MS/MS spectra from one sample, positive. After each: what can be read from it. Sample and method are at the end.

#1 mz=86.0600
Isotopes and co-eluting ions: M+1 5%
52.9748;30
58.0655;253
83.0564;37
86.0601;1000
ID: Ion formula C4H8NO+; adduct and structure open. Estimated probability 0.99. It comes off at 1953 s. Collision energy 53.
Possible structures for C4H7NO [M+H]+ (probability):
  1,3-dimethylaziridin-2-one, CC1C(=O)N1C (0.20)
  3-ethylaziridin-2-one, CCC1NC1=O (0.05)
  other (0.75)
Peak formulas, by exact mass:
  58.0655 = C3H8N+ (CO lost)
  86.0601 = C4H8NO+ (precursor)

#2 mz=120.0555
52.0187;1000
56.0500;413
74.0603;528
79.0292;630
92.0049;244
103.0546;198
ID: Ion formula C6H6N3+; adduct and structure open. Estimated probability 0.99. It comes off at 1931 s. Collision energy 53.
Peak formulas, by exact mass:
  52.0187 = C3H2N+ (C3H4N2 lost)
  79.0292 = C4H3N2+ (C2H3N lost)

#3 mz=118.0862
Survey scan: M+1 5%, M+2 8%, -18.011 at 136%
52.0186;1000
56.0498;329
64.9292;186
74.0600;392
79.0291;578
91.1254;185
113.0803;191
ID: Ion formula C5H12NO2+; adduct and structure open. Estimated probability 0.99. It comes off at 1931 s. Collision energy 53.
Peak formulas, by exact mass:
  52.0186 = C3H2N+ (C2H10O2 lost)
  56.0498 = C3H6N+ (C2H6O2 lost)
  74.0600 = C3H8NO+ (C2H4O lost)

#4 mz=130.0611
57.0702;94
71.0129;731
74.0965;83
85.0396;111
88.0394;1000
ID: Likely formula C4H7N3O2 ([M+H]+, ion C4H8N3O2+). Estimated probability 0.98. It comes off at 1967 s. Collision energy 53.
Peak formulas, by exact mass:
  71.0129 = C3H3O2+ (CH5N3 lost)
  85.0396 = C3H5N2O+ (CH3NO lost)
  88.0394 = C3H6NO2+ (CH2N2 lost)

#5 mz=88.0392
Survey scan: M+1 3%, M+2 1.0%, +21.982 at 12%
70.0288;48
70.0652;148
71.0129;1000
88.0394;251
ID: Ion formula C3H6NO2+; adduct and structure open. Estimated probability 1.00. It comes off at 1969 s. Collision energy 53.
Peak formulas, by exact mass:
  70.0288 = C3H4NO+ (H2O lost)
  71.0129 = C3H3O2+ (NH3 lost)
  88.0394 = C3H6NO2+ (precursor)

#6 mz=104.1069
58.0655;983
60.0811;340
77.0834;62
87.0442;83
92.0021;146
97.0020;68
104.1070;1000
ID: Ion formula C5H14NO+; adduct and structure open. Estimated probability 1.00. It comes off at 1970 s. Collision energy 53.
Peak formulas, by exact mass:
  58.0655 = C3H8N+ (C2H6O lost)
  60.0811 = C3H10N+ (C2H4O lost)
  104.1070 = C5H14NO+ (precursor)

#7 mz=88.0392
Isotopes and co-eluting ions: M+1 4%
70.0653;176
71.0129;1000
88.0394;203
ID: Ion formula C3H6NO2+; adduct and structure open. Estimated probability 1.00. It comes off at 1924 s. Collision energy 53.
Peak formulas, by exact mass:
  71.0129 = C3H3O2+ (NH3 lost)
  88.0394 = C3H6NO2+ (precursor)

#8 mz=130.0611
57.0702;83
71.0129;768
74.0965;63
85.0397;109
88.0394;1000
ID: Likely formula C4H7N3O2 ([M+H]+, ion C4H8N3O2+). Estimated probability 0.98. It comes off at 1944 s. Collision energy 53.
Peak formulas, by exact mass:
  71.0129 = C3H3O2+ (CH5N3 lost)
  85.0397 = C3H5N2O+ (CH3NO lost)
  88.0394 = C3H6NO2+ (CH2N2 lost)

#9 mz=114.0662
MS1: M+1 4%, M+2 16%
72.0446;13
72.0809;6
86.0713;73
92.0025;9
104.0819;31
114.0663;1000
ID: Ion formula C4H8N3O+; adduct and structure open. Estimated probability 1.00. It comes off at 1933 s. Collision energy 53.
Possible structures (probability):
  Creatinine, Cn1cc(O)nc1N as [M+H]+ (0.14)
  Creatine, CN(CC(=O)O)C(=N)N as [M+H-H2O]+ (0.12)
  other (0.74)
Peak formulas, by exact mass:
  72.0446 = C3H6NO+ (CH2N2 lost)
  86.0713 = C3H8N3+ (CO lost)
  114.0663 = C4H8N3O+ (precursor)

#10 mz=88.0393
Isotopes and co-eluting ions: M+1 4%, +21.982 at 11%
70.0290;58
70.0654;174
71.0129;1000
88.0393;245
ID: Ion formula C3H6NO2+; adduct and structure open. Estimated probability 1.00. It comes off at 1947 s. Collision energy 53.
Peak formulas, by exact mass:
  70.0290 = C3H4NO+ (H2O lost)
  71.0129 = C3H3O2+ (NH3 lost)
  88.0393 = C3H6NO2+ (precursor)

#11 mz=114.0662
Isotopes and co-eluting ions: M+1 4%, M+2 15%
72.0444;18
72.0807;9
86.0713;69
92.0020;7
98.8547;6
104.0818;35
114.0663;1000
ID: Ion formula C4H8N3O+; adduct and structure open. Estimated probability 1.00. It comes off at 1979 s. Collision energy 53.
Possible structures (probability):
  Creatinine, Cn1cc(O)nc1N as [M+H]+ (0.14)
  Creatine, CN(CC(=O)O)C(=N)N as [M+H-H2O]+ (0.12)
  other (0.74)
Peak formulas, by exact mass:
  72.0444 = C3H6NO+ (CH2N2 lost)
  86.0713 = C3H8N3+ (CO lost)
  114.0663 = C4H8N3O+ (precursor)

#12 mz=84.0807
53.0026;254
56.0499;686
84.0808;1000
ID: Ion formula C5H10N+; adduct and structure open. Estimated probability 1.00. It comes off at 1973 s. Collision energy 53.
Possible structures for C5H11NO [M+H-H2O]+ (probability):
  Isovaleramide, CC(C)CC(N)=O (0.20)
  N-Butylformamide, CCCCNC=O (0.05)
  other (0.75)
Peak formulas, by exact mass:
  56.0499 = C3H6N+ (C2H4 lost)
  84.0808 = C5H10N+ (precursor)

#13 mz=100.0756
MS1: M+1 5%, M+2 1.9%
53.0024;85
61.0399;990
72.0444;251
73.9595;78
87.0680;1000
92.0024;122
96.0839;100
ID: Ion formula C5H10NO+; adduct and structure open. Estimated probability 0.90. It comes off at 1947 s. Collision energy 53.
Peak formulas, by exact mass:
  53.0024 = C3HO+ (C2H9N lost)
  72.0444 = C3H6NO+ (C2H4 lost)

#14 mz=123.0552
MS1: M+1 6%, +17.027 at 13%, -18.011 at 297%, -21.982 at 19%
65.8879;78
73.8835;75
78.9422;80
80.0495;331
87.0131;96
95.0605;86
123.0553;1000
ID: Likely formula C6H6N2O ([M+H]+, ion C6H7N2O+). Estimated probability 0.95. It comes off at 1934 s. Collision energy 53.
Possible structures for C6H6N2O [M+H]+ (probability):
  Nicotinamide, NC(=O)c1cccnc1 (0.49)
  Isonicotinamide, NC(=O)c1ccncc1 (0.12)
  4H-pyrrolo[2,1-d][1,2,5]oxadiazine, C1=NOCn2cccc21 (0.06)
  other (0.33)
Peak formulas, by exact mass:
  80.0495 = C5H6N+ (HNCO lost)
  95.0605 = C5H7N2+ (CO lost)
  123.0553 = C6H7N2O+ (precursor)

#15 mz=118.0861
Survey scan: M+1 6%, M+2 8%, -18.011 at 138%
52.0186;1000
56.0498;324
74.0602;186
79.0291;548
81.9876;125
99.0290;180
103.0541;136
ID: Ion formula C5H12NO2+; adduct and structure open. Estimated probability 0.99. It comes off at 1953 s. Collision energy 53.
Peak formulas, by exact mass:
  52.0186 = C3H2N+ (C2H10O2 lost)
  56.0498 = C3H6N+ (C2H6O2 lost)
  74.0602 = C3H8NO+ (C2H4O lost)

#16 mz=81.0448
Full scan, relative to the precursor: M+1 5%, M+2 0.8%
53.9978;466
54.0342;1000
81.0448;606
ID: Likely formula C4H4N2 ([M+H]+, ion C4H5N2+). Estimated probability 0.90. It comes off at 1924 s. Collision energy 53.
Possible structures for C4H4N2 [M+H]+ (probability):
  Pyrimidine, c1cncnc1 (0.30)
  Pyrazine, c1cnccn1 (0.17)
  Succinonitrile, N#CCCC#N (0.09)
  Pyridazine, c1ccnnc1 (0.08)
  cyclobut-3-ene-1,2-diimine, N=c1ccc1=N (0.06)
  other (0.30)
Peak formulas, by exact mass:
  54.0342 = C3H4N+ (HCN lost)
  81.0448 = C4H5N2+ (precursor)

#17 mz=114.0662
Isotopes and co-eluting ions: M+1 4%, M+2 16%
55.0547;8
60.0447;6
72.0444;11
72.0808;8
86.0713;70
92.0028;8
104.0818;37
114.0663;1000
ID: Ion formula C4H8N3O+; adduct and structure open. Estimated probability 1.00. It comes off at 1956 s. Collision energy 53.
Possible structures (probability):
  Creatinine, Cn1cc(O)nc1N as [M+H]+ (0.14)
  Creatine, CN(CC(=O)O)C(=N)N as [M+H-H2O]+ (0.12)
  other (0.74)
Peak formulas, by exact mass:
  60.0447 = C2H6NO+ (C2H2N2 lost)
  72.0444 = C3H6NO+ (CH2N2 lost)
  86.0713 = C3H8N3+ (CO lost)
  114.0663 = C4H8N3O+ (precursor)

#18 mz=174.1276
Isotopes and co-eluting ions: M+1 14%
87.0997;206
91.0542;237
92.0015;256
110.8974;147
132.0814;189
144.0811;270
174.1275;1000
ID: Ion formula C12H16N+; adduct and structure open. Estimated probability 0.95. It comes off at 1934 s. Collision energy 53.
Peak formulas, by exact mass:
  91.0542 = C7H7+ (C5H9N lost)
  132.0814 = C9H10N+ (C3H6 lost)
  144.0811 = C10H10N+ (C2H6 lost)
  174.1275 = C12H16N+ (precursor)

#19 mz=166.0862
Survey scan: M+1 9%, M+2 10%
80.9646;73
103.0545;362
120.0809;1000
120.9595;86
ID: Likely formula C9H11NO2 ([M+H]+, ion C9H12NO2+). Estimated probability 0.91. It comes off at 1976 s. Collision energy 53.
Possible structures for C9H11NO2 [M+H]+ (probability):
  Phenylalanine, NC(Cc1ccccc1)C(=O)O (0.34)
  Atrolactamide, CC(O)(C(N)=O)c1ccccc1 (0.04)
  other (0.62)
Peak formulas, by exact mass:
  103.0545 = C8H7+ (CH5NO2 lost)
  120.0809 = C8H10N+ (CH2O2 lost)

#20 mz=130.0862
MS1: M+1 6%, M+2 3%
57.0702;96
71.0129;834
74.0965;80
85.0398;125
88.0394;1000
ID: Likely formula C6H11NO2 ([M+H]+, ion C6H12NO2+). Estimated probability 0.95. It comes off at 1959 s. Collision energy 53.
Possible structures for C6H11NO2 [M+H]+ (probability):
  CC(C)NC(=O)C=CO (in silico) (0.09)
  3-propoxyprop-2-enamide, CCCOC=CC(N)=O (0.03)
  3-hydroxy-N-propylprop-2-enamide, CCCNC(=O)C=CO (0.03)
  other (0.85)
Peak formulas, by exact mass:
  57.0702 = C4H9+ (C2H3NO2 lost)
  71.0129 = C3H3O2+ (C3H9N lost)
  74.0965 = C4H12N+ (C2O2 lost)
  88.0394 = C3H6NO2+ (C3H6 lost)

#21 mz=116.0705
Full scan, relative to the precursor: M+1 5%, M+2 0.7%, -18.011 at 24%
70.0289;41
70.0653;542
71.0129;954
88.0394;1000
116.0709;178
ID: Likely formula C5H9NO2 ([M+H]+, ion C5H10NO2+). Estimated probability 0.97. It comes off at 1979 s. Collision energy 53.
Peak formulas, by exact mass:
  70.0289 = C3H4NO+ (C2H6O lost)
  70.0653 = C4H8N+ (CH2O2 lost)
  71.0129 = C3H3O2+ (C2H7N lost)
  88.0394 = C3H6NO2+ (C2H4 lost)
  116.0709 = C5H10NO2+ (precursor)

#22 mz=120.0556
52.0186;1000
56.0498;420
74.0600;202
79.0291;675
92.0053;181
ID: Ion formula C6H6N3+; adduct and structure open. Estimated probability 0.99. It comes off at 1976 s. Collision energy 53.
Peak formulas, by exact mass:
  52.0186 = C3H2N+ (C3H4N2 lost)
  79.0291 = C4H3N2+ (C2H3N lost)

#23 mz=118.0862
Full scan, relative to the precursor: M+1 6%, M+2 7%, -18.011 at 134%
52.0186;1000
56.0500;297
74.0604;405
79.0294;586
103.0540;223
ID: Ion formula C5H12NO2+; adduct and structure open. Estimated probability 0.99. It comes off at 1976 s. Collision energy 53.
Peak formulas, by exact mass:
  52.0186 = C3H2N+ (C2H10O2 lost)
  56.0500 = C3H6N+ (C2H6O2 lost)
  74.0604 = C3H8NO+ (C2H4O lost)

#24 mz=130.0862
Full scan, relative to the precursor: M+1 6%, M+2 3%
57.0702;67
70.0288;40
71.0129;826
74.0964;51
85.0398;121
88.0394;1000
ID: Likely formula C6H11NO2 ([M+H]+, ion C6H12NO2+). Estimated probability 0.95. It comes off at 1937 s. Collision energy 53.
Possible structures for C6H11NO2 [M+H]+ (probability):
  CC(C)NC(=O)C=CO (in silico) (0.09)
  3-propoxyprop-2-enamide, CCCOC=CC(N)=O (0.03)
  3-hydroxy-N-propylprop-2-enamide, CCCNC(=O)C=CO (0.03)
  other (0.85)
Peak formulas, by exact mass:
  57.0702 = C4H9+ (C2H3NO2 lost)
  70.0288 = C3H4NO+ (C3H8O lost)
  71.0129 = C3H3O2+ (C3H9N lost)
  74.0964 = C4H12N+ (C2O2 lost)
  88.0394 = C3H6NO2+ (C3H6 lost)

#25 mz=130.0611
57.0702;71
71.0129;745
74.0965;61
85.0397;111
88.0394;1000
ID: Likely formula C4H7N3O2 ([M+H]+, ion C4H8N3O2+). Estimated probability 0.98. It comes off at 1918 s. Collision energy 53.
Peak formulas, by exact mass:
  71.0129 = C3H3O2+ (CH5N3 lost)
  85.0397 = C3H5N2O+ (CH3NO lost)
  88.0394 = C3H6NO2+ (CH2N2 lost)

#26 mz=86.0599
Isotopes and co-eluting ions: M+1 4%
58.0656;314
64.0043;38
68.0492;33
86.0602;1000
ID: Ion formula C4H8NO+; adduct and structure open. Estimated probability 0.98. It comes off at 1930 s. Collision energy 53.
Possible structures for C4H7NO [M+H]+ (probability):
  1,3-dimethylaziridin-2-one, CC1C(=O)N1C (0.24)
  3-ethylaziridin-2-one, CCC1NC1=O (0.10)
  2-methyl-2H-oxet-3-amine, CC1OC=C1N (0.06)
  3,3-dimethylaziridin-2-one, CC1(C)NC1=O (0.06)
  other (0.54)
Peak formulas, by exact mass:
  58.0656 = C3H8N+ (CO lost)
  68.0492 = C4H6N+ (H2O lost)
  86.0602 = C4H8NO+ (precursor)

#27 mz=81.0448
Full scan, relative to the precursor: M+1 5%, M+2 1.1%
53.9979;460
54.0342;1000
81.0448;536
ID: Likely formula C4H4N2 ([M+H]+, ion C4H5N2+). Estimated probability 0.90. It comes off at 1946 s. Collision energy 53.
Possible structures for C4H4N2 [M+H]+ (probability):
  Pyrimidine, c1cncnc1 (0.30)
  Pyrazine, c1cnccn1 (0.17)
  Succinonitrile, N#CCCC#N (0.09)
  Pyridazine, c1ccnnc1 (0.08)
  cyclobut-3-ene-1,2-diimine, N=c1ccc1=N (0.06)
  other (0.30)
Peak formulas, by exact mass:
  54.0342 = C3H4N+ (HCN lost)
  81.0448 = C4H5N2+ (precursor)

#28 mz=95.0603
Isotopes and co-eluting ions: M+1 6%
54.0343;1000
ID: Ion formula C5H7N2+; adduct and structure open. Estimated probability 1.00. It comes off at 1972 s. Collision energy 53.
Peak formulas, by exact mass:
  54.0343 = C3H4N+ (C2H3N lost)

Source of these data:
Organism: Mus musculus
Instrument: Thermo Q Exactive Orbitrap
This injection: treatment: intracerebroventricular leptin; dose: 3 µg per mouse; material: duodenum intestinal content; time: 4 h after injection; treatment group: Leptin; chromatography: HILIC; Merck SeQuant ZIC-HILIC (150 x 2.1 mm, 5 µm)
Dataset: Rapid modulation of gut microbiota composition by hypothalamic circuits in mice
